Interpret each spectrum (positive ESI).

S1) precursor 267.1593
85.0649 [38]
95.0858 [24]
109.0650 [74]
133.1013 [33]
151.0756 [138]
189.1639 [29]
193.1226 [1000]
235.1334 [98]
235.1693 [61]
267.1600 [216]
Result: Main product ions: 193.1226 C12H17O2+, 151.0756 C9H11O2+. Ion C15H23O4+, likely [M+H]+ of C15H22O4; structure open. Estimated probability 0.94. RT 602 s.

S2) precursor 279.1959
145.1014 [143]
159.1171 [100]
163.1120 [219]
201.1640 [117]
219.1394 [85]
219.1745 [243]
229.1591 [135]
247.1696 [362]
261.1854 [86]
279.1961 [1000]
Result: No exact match. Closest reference: Methyl jasmonate, CCC=CCC1C(=O)CCC1CC(=O)OC ([M+H]+ 225.1485), shifted by +54.0470 (+C4H6). So [M+H]+ of C17H26O3. The formula is firmer than the structure. RT 604 s.

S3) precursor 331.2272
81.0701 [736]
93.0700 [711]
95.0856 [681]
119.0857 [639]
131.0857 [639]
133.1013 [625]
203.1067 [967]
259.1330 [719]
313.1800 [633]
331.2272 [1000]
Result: The ion is C21H31O3+. Estimated probability 1.00. RT 609 s.

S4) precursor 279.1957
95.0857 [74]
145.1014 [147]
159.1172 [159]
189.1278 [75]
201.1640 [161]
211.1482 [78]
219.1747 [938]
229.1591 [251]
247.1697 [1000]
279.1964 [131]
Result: Fragment formulas: 247.1697 C16H23O2+, 229.1591 C16H21O+, 219.1747 C15H23O+, 201.1640 C15H21+, 189.1278 C13H17O+, 159.1172 C12H15+. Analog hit: Methyl jasmonate | CCC=CCC1C(=O)CCC1CC(=O)OC | [M+H]+ | delta +54.0470 | +C4H6. So [M+H]+ of C17H26O3. The formula is firmer than the structure. RT 611 s.

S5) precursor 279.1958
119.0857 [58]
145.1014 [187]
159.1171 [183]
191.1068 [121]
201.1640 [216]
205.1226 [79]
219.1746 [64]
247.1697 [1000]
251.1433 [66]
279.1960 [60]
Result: Main product ions: 247.1697 C16H23O2+, 201.1640 C15H21+, 191.1068 C12H15O2+, 159.1171 C12H15+. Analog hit: Methyl jasmonate | CCC=CCC1C(=O)CCC1CC(=O)OC | [M+H]+ | delta +54.0470 | +C4H6. Formula C17H26O3, [M+H]+. The scaffold is a hypothesis. RT 617 s.

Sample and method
Source given for the study: Ocean Environmental Samples
Acquired on: Q Exactive
Method: Q Exactive
Title: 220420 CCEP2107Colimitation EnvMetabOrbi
Keywords: Ocean
Repository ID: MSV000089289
